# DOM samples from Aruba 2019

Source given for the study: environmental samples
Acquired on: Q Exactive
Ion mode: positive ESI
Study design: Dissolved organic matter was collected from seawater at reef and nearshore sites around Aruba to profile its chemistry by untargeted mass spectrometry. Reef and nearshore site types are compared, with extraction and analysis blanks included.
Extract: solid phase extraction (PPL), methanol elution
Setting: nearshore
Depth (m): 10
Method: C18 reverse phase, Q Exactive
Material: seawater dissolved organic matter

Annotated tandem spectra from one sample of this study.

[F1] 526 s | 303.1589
81.0705 [63](C6H9+) 83.0860 [86](C6H11+) 93.0704 [62](C7H9+) 95.0859 [71](C7H11+) 105.0703 [58](C8H9+) 107.0859 [97](C8H11+) 109.1015 [158](C8H13+) 119.0857 [59](C9H11+) 131.0856 [56](C10H11+) 133.1012 [76](C10H13+) 145.1011 [66](C11H13+) 147.1166 [59](C11H15+) 157.1013 [64](C12H13+) 159.1169 [89](C12H15+) 161.0596 [75](C10H9O2+) 161.0960 [83](C11H13O+) 171.1170 [61](C13H15+) 175.1118 [82](C12H15O+) 177.0548 [59](C10H9O3+) 187.0755 [55](C12H11O2+) 201.0911 [188](C13H13O2+) 202.0987 [191](C13H14O2+•) 203.1066 [301](C13H15O2+) 227.1067 [170](C15H15O2+ (C3H8O2 lost)) 243.1382 [134](C16H19O2+ (C2H4O2 lost)) 245.1172 [777](C15H17O3+ (C3H6O lost)) 261.1484 [201](C16H21O3+ (C2H2O lost)) 303.1591 [1000](precursor)
Result: The ion is C18H23O4+. Confidence 1.00.

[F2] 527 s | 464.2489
81.0704 [13] 83.0497 [43](C5H7O+) 89.0603 [40] 95.0861 [20] 101.0601 [1000](C5H9O2+) 107.0861 [14] 111.0444 [330](C6H7O2+) 123.0810 [15] 129.0547 [306](C6H9O3+) 133.0861 [39] 133.1015 [17] 135.1168 [11] 147.0652 [154](C6H11O4+) 153.0912 [11] 165.0907 [14] 173.1331 [11] 177.1124 [16] 183.1015 [118](C10H15O3+) 201.1122 [295](C10H17O4+) 211.0967 [17] 215.1273 [12] 229.1070 [98](C11H17O5+) 247.1173 [387](C11H19O6+) 301.1644 [270](C15H25O6+) 319.1760 [27] 329.1599 [22] 429.2167 [19] 447.2221 [17]
Result: Likely formula C21H34O10 ([M+NH4]+, ion C21H38NO10+). Confidence 0.98.

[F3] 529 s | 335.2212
81.0705 [320](C6H9+) 93.0703 [238](C7H9+) 95.0860 [325](C7H11+) 105.0703 [310](C8H9+) 107.0858 [367](C8H11+) 109.1015 [347](C8H13+) 119.0856 [332](C9H11+) 121.1015 [345](C9H13+) 133.1013 [272](C10H13+) 135.1168 [256](C10H15+) 145.1011 [220](C11H13+) 147.1168 [296](C11H15+) 151.0755 [208](C9H11O2+) 157.1011 [218] 159.1169 [243](C12H15+) 161.1325 [325](C12H17+) 173.0961 [217](C12H13O+) 175.1118 [212](C12H15O+) 189.1271 [227](C13H17O+) 201.1273 [206](C14H17O+) 215.1433 [227] 219.1017 [244] 257.1534 [245] 271.2054 [675](C19H27O+ (CH2O2 + H2O lost)) 289.2164 [439](C19H29O2+ (CH2O2 lost)) 299.1997 [328] 317.2113 [632](C20H29O3+ (H2O lost)) 335.2206 [1000](precursor)
Result: Level 3: related to the [M+H]+ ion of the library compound, CC1=C(CCC(C)CC(=O)O)C2(C)CCCC(C)(C)C2C(=O)C1, with +O -H2 (+13.9793 Da). Likely C20H30O4, observed as [M+H]+. The scaffold is a hypothesis.

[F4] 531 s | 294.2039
81.0706 [133](C6H9+) 93.0702 [87](C7H9+) 95.0857 [88](C7H11+) 97.0651 [87](C6H9O+) 105.0702 [134](C8H9+) 107.0859 [98](C8H11+) 119.0859 [149](C9H11+) 121.1019 [109](C9H13+) 122.1050 [89] 123.0807 [82](C8H11O+) 133.1015 [122](C10H13+) 145.1017 [136](C11H13+) 147.1166 [100](C11H15+) 157.1015 [231](C12H13+) 161.0965 [112](C11H13O+) 163.1117 [151] 175.1118 [211](C12H15O+) 211.0881 [129] 221.1176 [119] 230.1626 [93] 231.1400 [67] 241.1598 [96] 258.1575 [89] 259.1698 [119] 276.1685 [80] 276.1987 [96] 277.1802 [177] 294.2054 [1000](precursor)
Result: Likely formula C15H29NO3 ([M+Na]+, ion C15H29NNaO3+). This ion alone may not settle the call. Confidence 0.92.

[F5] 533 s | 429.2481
81.0705 [41](C6H9+) 83.0497 [168](C5H7O+) 93.0705 [51](C7H9+) 95.0860 [56](C7H11+) 97.0651 [89](C6H9O+) 101.0601 [331](C5H9O2+) 105.0703 [39] 107.0863 [53](C8H11+) 109.1016 [38] 111.0444 [581](C6H7O2+) 121.1014 [46](C9H13+) 125.0002 [46] 129.0548 [504](C6H9O3+) 133.1015 [54](C10H13+) 140.1076 [53] 147.0652 [333](C6H11O4+) 148.1122 [73] 151.1117 [40](C10H15O+) 161.0963 [42](C11H13O+) 179.1068 [87](C11H15O2+) 197.1165 [84](C11H17O3+) 215.1067 [47](C14H15O2+) 215.1276 [1000](C11H19O4+) 225.0897 [62] 283.1916 [70](C16H27O4+) 301.2017 [42](C16H29O5+) 411.2904 [52] 429.2502 [755](precursor)
Result: The ion is C22H37O8+. Confidence 0.99.

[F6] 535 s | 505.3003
81.0707 [33] 83.0497 [155](C5H7O+) 93.0705 [31] 95.0862 [36] 101.0602 [510](C5H9O2+) 107.0858 [44](C8H11+) 109.1020 [34] 111.0444 [968](C6H7O2+) 119.0860 [31] 121.1011 [33] 123.0805 [30] 129.0548 [1000](C6H9O3+) 133.1014 [49](C10H13+) 147.0652 [697](C6H11O4+) 147.1171 [31] 151.1117 [36] 153.0907 [33] 175.1115 [36] 179.1071 [56](C11H15O2+) 183.1015 [227](C10H15O3+) 197.1176 [34] 201.1121 [946](C10H17O4+) 215.1070 [31] 215.1277 [589](C11H19O4+) 287.1856 [133](C15H27O5+) 329.1603 [70](C16H25O7+) 415.2326 [669](C21H35O8+ (C4H10O2 lost)) 487.2909 [87](C25H43O9+ (H2O lost))
Result: Likely formula C25H44O10 ([M+H]+, ion C25H45O10+). Confidence 0.84.

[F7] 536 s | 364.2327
81.0704 [36] 83.0498 [28] 93.0703 [28] 95.0861 [24] 101.0602 [110](C5H9O2+) 107.0861 [31] 109.1017 [32] 111.0443 [126](C6H7O2+) 115.0756 [1000](C6H11O2+) 119.0857 [24] 121.1016 [25] 129.0548 [138](C6H9O3+) 133.1015 [24] 143.0855 [21] 145.1014 [27] 147.0652 [106](C6H11O4+) 157.1012 [28] 171.1172 [22] 185.1322 [21] 197.1332 [39] 212.1522 [24] 215.1277 [302](C11H19O4+) 239.1793 [24] 255.1750 [29] 261.1328 [118](C12H21O6+) 283.1693 [31] 329.1986 [214] 347.1873 [42]
Result: Likely formula C17H30O7 ([M+NH4]+, ion C17H34NO7+). Confidence 0.97.

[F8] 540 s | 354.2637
81.0704 [425](C6H9+) 93.0703 [366](C7H9+) 95.0497 [268](C6H7O+) 95.0860 [797](C7H11+) 105.0702 [279](C8H9+) 107.0857 [464](C8H11+) 109.1017 [421](C8H13+) 113.0965 [569](C7H13O+) 119.0858 [378](C9H11+) 121.1013 [516](C9H13+) 135.1171 [326](C10H15+) 144.0655 [297] 145.1011 [479](C11H13+) 147.1167 [428](C11H15+) 149.1323 [404](C11H17+) 151.1117 [317](C10H15O+) 159.1168 [275](C12H15+) 161.1325 [240](C12H17+) 163.1115 [817](C11H15O+) 183.1173 [259](C14H15+) 185.1327 [241](C14H17+) 189.1274 [317](C13H17O+) 283.2058 [278](C20H27O+ (H9NO3 lost)) 291.1947 [268] 301.1794 [294] 301.2161 [792](C20H29O2+ (2 H2O + NH3 lost)) 319.1901 [460] 319.2267 [1000](C20H31O3+ (H2O + NH3 lost))
Result: The ion is C20H36NO4+. Confidence 1.00.

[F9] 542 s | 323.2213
81.0705 [110](C6H9+) 93.0704 [87](C7H9+) 95.0860 [117](C7H11+) 97.0653 [78](C6H9O+) 107.0858 [110](C8H11+) 109.0653 [126](C7H9O+) 109.1013 [107](C8H13+) 113.0964 [108](C7H13O+) 119.0858 [104](C9H11+) 121.1014 [160](C9H13+) 123.0803 [125](C8H11O+) 131.0858 [90](C10H11+) 133.1008 [93](C10H13+) 135.1171 [88](C10H15+) 145.1013 [101](C11H13+) 147.1167 [100](C11H15+) 153.0911 [191](C9H13O2+) 157.1012 [111](C12H13+) 159.1164 [97](C12H15+) 161.1322 [121](C12H17+) 173.1324 [1000](C13H17+) 185.1326 [123] 241.1952 [284](C18H25+ (CH6O4 lost)) 259.2055 [971](C18H27O+ (CH2O2 + H2O lost)) 277.2156 [85](C18H29O2+ (CH2O2 lost)) 287.2010 [223](C19H27O2+ (2 H2O lost)) 305.2114 [196](C19H29O3+ (H2O lost)) 323.2206 [399](precursor)
Result: Likely formula C19H30O4 ([M+H]+, ion C19H31O4+). Confidence 0.79.

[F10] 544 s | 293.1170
81.0705 [70](C6H9+) 95.0496 [307](C6H7O+) 95.0861 [49](C7H11+) 105.0702 [44](C8H9+) 107.0859 [51](C8H11+) 109.0653 [49](C7H9O+) 109.1017 [48] 119.0856 [53](C9H11+) 121.0651 [44](C8H9O+) 121.1014 [54] 123.0808 [53](C8H11O+) 123.1172 [45] 133.1013 [51] 145.1008 [45](C11H13+) 147.1171 [55] 173.1323 [48] 199.0753 [59](C13H11O2+ (C6H6O lost)) 211.0750 [104](C14H11O2+ (C5H6O lost)) 225.0546 [84](C14H9O3+ (C5H8 lost)) 237.0913 [79](C16H13O2+ (C3H4O lost)) 247.1120 [100](C18H15O+ (CH2O2 lost)) 257.1542 [45] 260.0837 [55](C18H12O2+•) 265.1223 [76](C18H17O2+ (CO lost)) 275.1061 [213](C19H15O2+ (H2O lost)) 275.1647 [87] 275.1987 [53] 293.1171 [1000](precursor)
Result: The ion is C19H17O3+. Confidence 1.00.

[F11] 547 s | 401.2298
79.0547 [59](C6H7+) 81.0706 [100](C6H9+) 93.0703 [138](C7H9+) 95.0494 [75](C6H7O+) 95.0859 [137](C7H11+) 97.0654 [65](C6H9O+) 105.0703 [104](C8H9+) 107.0860 [107](C8H11+) 109.0656 [105](C7H9O+) 109.1012 [87](C8H13+) 119.0856 [71](C9H11+) 131.0863 [64](C10H11+) 133.1010 [89](C10H13+) 135.1171 [78](C10H15+) 145.1013 [131](C11H13+) 157.1017 [100](C12H13+) 159.1172 [79](C12H15+) 163.1128 [68](C11H15O+) 165.0916 [57](C10H13O2+) 171.1171 [65](C13H15+) 173.1326 [70](C13H17+) 175.1120 [64](C12H15O+) 229.1235 [62](C15H17O2+) 323.1977 [66](C20H28NaO2+ (C2H6O3 lost)) 341.1724 [149](C19H26NaO4+ (C3H8O lost)) 341.2089 [1000](C20H30NaO3+ (C2H4O2 lost)) 383.2191 [198](C22H32NaO4+ (H2O lost)) 401.2322 [871](precursor)
Result: Likely formula C22H34O5 ([M+Na]+, ion C22H34NaO5+). Confidence 0.93.

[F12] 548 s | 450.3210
76.0399 [143](C2H6NO2+) 81.0705 [58](C6H9+) 95.0859 [55](C7H11+) 107.0859 [85](C8H11+) 109.1013 [57](C8H13+) 111.0443 [65](C6H7O2+) 119.0856 [58](C9H11+) 121.1015 [69](C9H13+) 133.1011 [81](C10H13+) 135.1170 [118](C10H15+) 147.1169 [84](C11H15+) 149.1325 [63](C11H17+) 158.0811 [91](C7H12NO3+) 159.1167 [68](C12H15+) 161.1323 [79](C12H17+) 175.1481 [62](C13H19+) 201.1633 [83](C15H21+) 211.1482 [100](C16H19+) 213.1636 [57](C16H21+) 215.1275 [169](C11H19O4+) 215.1794 [146](C16H23+) 225.1631 [52](C17H21+) 229.1596 [95](C16H21O+) 229.1947 [60](C17H25+) 273.1700 [68](C14H25O5+) 321.2573 [259](C24H33+) 339.2681 [385](C24H35O+) 414.3002 [1000](C26H40NO3+ (2 H2O lost))
Result: Glycoursodeoxycholic acid, CC(CCC(=O)NCC(=O)O)C1CCC2C3C(O)CC4CC(O)CCC4(C)C3CCC12C or a close isomer (C26H43NO5, [M+H]+). Likely class: Steroids and steroid derivatives. Confidence 0.96.
Possible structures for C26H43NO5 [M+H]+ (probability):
glycodeoxycholic acid, CC(CCC(=O)NCC(=O)O)C1CCC2C3CCC4CC(O)CCC4(C)C3CC(O)C12C, p=0.30
Glycoursodeoxycholic acid, CC(CCC(=O)NCC(=O)O)C1CCC2C3C(O)CC4CC(O)CCC4(C)C3CCC12C, p=0.11
not listed, p=0.59

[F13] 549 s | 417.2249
79.0546 [25](C6H7+) 81.0704 [32](C6H9+) 85.0650 [23](C5H9O+) 93.0704 [39](C7H9+) 95.0493 [22](C6H7O+) 95.0858 [45](C7H11+) 105.0700 [30](C8H9+) 107.0857 [45](C8H11+) 109.0649 [39](C7H9O+) 109.1016 [33](C8H13+) 119.0855 [45](C9H11+) 121.1013 [40](C9H13+) 123.0807 [32](C8H11O+) 133.1009 [43](C10H13+) 135.1171 [29](C10H15+) 145.1011 [39](C11H13+) 147.1166 [31](C11H15+) 159.1167 [24](C12H15+) 169.1016 [24](C13H13+) 177.0886 [269](C9H14NaO2+) 179.0678 [37](C8H12NaO3+) 203.1043 [69](C11H16NaO2+) 204.1129 [30] 315.1570 [28](C17H24NaO4+) 339.1938 [60](C20H28NaO3+ (C2H6O3 lost)) 357.2033 [266](C20H30NaO4+ (C2H4O2 lost)) 399.2150 [64](C22H32NaO5+ (H2O lost)) 417.2239 [1000](precursor)
Result: Likely formula C22H34O6 ([M+Na]+, ion C22H34NaO6+). Confidence 0.95.

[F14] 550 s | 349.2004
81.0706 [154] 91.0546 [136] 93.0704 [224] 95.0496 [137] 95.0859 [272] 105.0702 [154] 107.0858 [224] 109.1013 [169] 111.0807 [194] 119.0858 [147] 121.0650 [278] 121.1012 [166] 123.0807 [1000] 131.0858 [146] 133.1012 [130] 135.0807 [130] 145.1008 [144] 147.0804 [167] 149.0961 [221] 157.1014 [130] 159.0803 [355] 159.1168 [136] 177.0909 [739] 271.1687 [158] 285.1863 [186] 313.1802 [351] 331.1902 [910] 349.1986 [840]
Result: Unassigned.

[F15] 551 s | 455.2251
81.0704 [35](C6H9+) 83.0860 [42](C6H11+) 93.0701 [51](C7H9+) 95.0857 [37](C7H11+) 97.0648 [22](C6H9O+) 105.0702 [44](C8H9+) 107.0856 [55](C8H11+) 109.0647 [29](C7H9O+) 109.1013 [200](C8H13+) 110.1046 [76] 111.0807 [20](C7H11O+) 121.1011 [32](C9H13+) 123.0804 [30](C8H11O+) 123.1163 [24](C9H15+) 127.1118 [209](C8H15O+) 128.1152 [129] 131.0852 [32](C10H11+) 133.1013 [43](C10H13+) 145.1010 [46](C11H13+) 147.0804 [27](C10H11O+) 147.1170 [21](C11H15+) 157.1014 [30](C12H13+) 159.1168 [30](C12H15+) 184.0733 [33](C9H12O4+•) 187.1117 [31](C13H15O+) 241.1576 [27] 351.0110 [21] 455.2246 [1000](precursor)
Result: Likely formula C21H36O9 ([M+Na]+, ion C21H36NaO9+). This ion alone may not settle the call. Confidence 0.93.

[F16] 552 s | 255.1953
83.0861 [133](C6H11+) 85.0653 [136](C5H9O+) 95.0860 [331](C7H11+) 107.0859 [433](C8H11+) 109.1015 [720](C8H13+) 111.0808 [142](C7H11O+) 113.0600 [187](C6H9O2+) 113.0964 [92](C7H13O+) 119.0858 [96](C9H11+) 121.1014 [432](C9H13+) 123.1170 [131](C9H15+) 125.0963 [102](C8H13O+) 133.1013 [86](C10H13+) 135.1169 [285](C10H15+) 137.0961 [212](C9H13O+) 151.1117 [190](C10H15O+) 151.1480 [91](C11H19+) 159.1170 [86](C12H15+ (C3H12O3 lost)) 161.1324 [289](C12H17+ (C3H10O3 lost)) 175.1482 [163](C13H19+ (C2H8O3 lost)) 177.1277 [147](C12H17O+ (C3H10O2 lost)) 177.1637 [412](C13H21+ (C2H6O3 lost)) 179.1430 [268](C12H19O+ (C3H8O2 lost)) 191.1794 [708](C14H23+ (CH2O2 + H2O lost)) 201.1637 [163](C15H21+ (3 H2O lost)) 209.1171 [271] 219.1742 [535](C15H23O+ (2 H2O lost)) 237.1848 [1000](C15H25O2+ (H2O lost))
Result: The ion is C15H27O3+. Confidence 1.00.

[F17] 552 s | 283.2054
81.0705 [257](C6H9+) 93.0704 [328](C7H9+) 95.0860 [565](C7H11+) 97.0651 [223](C6H9O+) 105.0704 [176](C8H9+) 107.0860 [352](C8H11+) 109.1015 [1000](C8H13+) 119.0859 [341](C9H11+) 121.0651 [189](C8H9O+) 121.1013 [882](C9H13+) 127.1121 [278](C8H15O+) 131.0859 [181](C10H11+) 133.1012 [284](C10H13+) 135.1167 [363](C10H15+) 145.1012 [218](C11H13+) 147.1169 [267](C11H15+) 157.1017 [186](C12H13+) 159.1172 [197](C12H15+) 169.1011 [226](C13H13+) 171.1174 [182](C13H15+) 185.1334 [177](C14H17+ (C6H10O lost)) 187.1486 [224](C14H19+ (C6H8O lost)) 197.1330 [181](C15H17+ (C5H10O lost)) 223.1485 [188](C17H19+ (C3H8O lost)) 225.1643 [262](C17H21+ (C3H6O lost)) 247.1697 [347] 265.1795 [195] 283.2057 [709](precursor)
Result: The ion is C20H27O+. Confidence 1.00.

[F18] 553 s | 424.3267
79.0548 [41](C6H7+) 81.0704 [155](C6H9+) 83.0498 [42](C5H7O+) 83.0863 [62](C6H11+) 91.0548 [43](C7H7+) 93.0705 [52](C7H9+) 95.0861 [92](C7H11+) 97.0653 [118](C6H9O+) 99.0808 [343](C6H11O+) 101.0967 [96](C6H13O+) 107.0861 [79](C8H11+) 109.0654 [55](C7H9O+) 109.1016 [58](C8H13+) 115.0756 [383](C6H11O2+) 117.0916 [135](C6H13O2+) 121.1015 [48](C9H13+) 133.1015 [56](C10H13+) 135.1169 [57](C10H15+) 157.1017 [52](C12H13+) 157.1223 [1000](C9H17O2+) 175.1332 [52](C9H19O3+) 205.1224 [143](C13H17O2+) 217.1225 [45](C14H17O2+) 269.1909 [64] 283.2276 [77] 287.2004 [685] 407.2453 [60] 407.3006 [104](C21H43O7+ (NH3 lost))
Result: Likely formula C21H42O7 ([M+NH4]+, ion C21H46NO7+). Likely class: Organooxygen compounds. Confidence 0.94.
Possible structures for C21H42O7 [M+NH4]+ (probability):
C=CCOCC(C)OCC(C)OCC(C)OCC(C)OCC(C)OCC(C)O, p=0.41
not listed, p=0.59

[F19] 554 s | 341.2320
81.0705 [367](C6H9+) 83.0862 [310](C6H11+) 93.0707 [326](C7H9+) 95.0860 [787](C7H11+) 105.0702 [266](C8H9+) 107.0859 [455](C8H11+) 109.1015 [1000](C8H13+) 119.0856 [330](C9H11+) 121.1014 [570](C9H13+) 123.0806 [240](C8H11O+) 123.1168 [416](C9H15+) 125.0962 [286](C8H13O+) 133.1015 [331](C10H13+) 135.1166 [386](C10H15+) 137.0962 [578](C9H13O+) 147.1168 [299](C11H15+) 149.1325 [522](C11H17+) 151.1117 [376](C10H15O+) 151.1478 [324](C11H19+) 155.1064 [268](C9H15O2+) 177.1270 [374](C12H17O+) 235.2059 [326](C16H27O+) 259.2067 [308](C18H27O+ (CH6O4 lost)) 269.1899 [424](C19H25O+ (H8O4 lost)) 277.2160 [392](C18H29O2+ (CH2O2 + H2O lost)) 287.2003 [655](C19H27O2+ (3 H2O lost)) 295.2267 [273](C18H31O3+ (CH2O2 lost)) 305.2107 [825](C19H29O3+ (2 H2O lost))
Result: The ion is C19H33O5+. Confidence 0.99.

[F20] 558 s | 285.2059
81.0704 [158](C6H9+) 83.0861 [146](C6H11+) 93.0704 [128](C7H9+) 95.0860 [301](C7H11+) 97.1016 [343](C7H13+) 107.0858 [155](C8H11+) 109.1015 [433](C8H13+) 111.1171 [353](C8H15+) 113.0601 [127] 119.0860 [119] 121.1014 [151](C9H13+) 123.1171 [156](C9H15+) 133.1012 [191](C10H13+) 135.1168 [125](C10H15+) 137.0962 [226](C9H13O+) 147.1168 [222](C11H15+) 149.1327 [140](C11H17+) 151.1118 [231](C10H15O+) 155.1067 [305](C9H15O2+) 161.1325 [141] 163.1481 [165](C12H19+) 165.1274 [128](C11H17O+) 169.1223 [129](C10H17O2+) 203.1795 [560](C15H23+ (CH6O4 lost)) 221.1900 [1000](C15H25O+ (CH2O2 + H2O lost)) 239.2006 [138](C15H27O2+ (CH2O2 lost)) 249.1851 [308](C16H25O2+ (2 H2O lost)) 267.1935 [158]
Result: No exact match. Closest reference: Dodecanedioic acid, O=C(O)CCCCCCCCCCC(=O)O ([M+H]+ 231.1591), shifted by +54.0470 (+C4H6). Formula C16H28O4, [M+H]+. Treat the relationship as a lead only.

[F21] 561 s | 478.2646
83.0497 [45](C5H7O+) 95.0859 [14] 101.0601 [506](C5H9O2+) 103.0393 [18] 107.0860 [17] 109.1013 [11] 111.0443 [431](C6H7O2+) 115.0756 [1000](C6H11O2+) 121.1013 [11] 129.0547 [375](C6H9O3+) 133.1013 [17] 147.0652 [229](C6H11O4+) 179.1067 [20] 183.1017 [104](C10H15O3+) 197.1169 [34] 201.1121 [374](C10H17O4+) 215.1278 [323](C11H19O4+) 229.1069 [14] 229.1435 [18] 243.1217 [29] 247.1179 [66](C11H19O6+) 261.1332 [177](C12H21O6+) 315.1800 [867](C16H27O6+) 329.1589 [21] 333.1908 [42](C16H29O7+) 415.2333 [76](C21H35O8+ (CH5NO2 lost)) 443.2278 [96](C22H35O9+ (H2O + NH3 lost)) 461.2383 [24]
Result: Likely formula C22H36O10 ([M+NH4]+, ion C22H40NO10+). Confidence 0.97.

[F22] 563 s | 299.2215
81.0705 [529](C6H9+) 83.0861 [315](C6H11+) 85.0653 [180](C5H9O+) 93.0704 [202](C7H9+) 95.0860 [981](C7H11+) 97.1016 [391](C7H13+) 107.0858 [632](C8H11+) 109.1015 [1000](C8H13+) 119.0858 [281] 121.1013 [494](C9H13+) 123.1170 [600](C9H15+) 125.0964 [159](C8H13O+) 133.1011 [319](C10H13+) 135.1169 [479](C10H15+) 137.1325 [789](C10H17+) 145.1012 [222](C11H13+) 147.1169 [176](C11H15+) 161.1326 [215](C12H17+) 175.1480 [152] 177.1638 [462](C13H21+) 193.1952 [326] 197.1325 [147] 217.1950 [737](C16H25+ (CH6O4 lost)) 235.2057 [215](C16H27O+ (CH2O2 + H2O lost)) 253.1941 [175] 253.2164 [438](C16H29O2+ (CH2O2 lost)) 263.2019 [234] 281.2159 [230]
Result: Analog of Brassylic acid (O=C(O)CCCCCCCCCCCC(=O)O); mass difference +54.0470, +C4H6. That gives C17H30O4 ([M+H]+). The link is tentative.
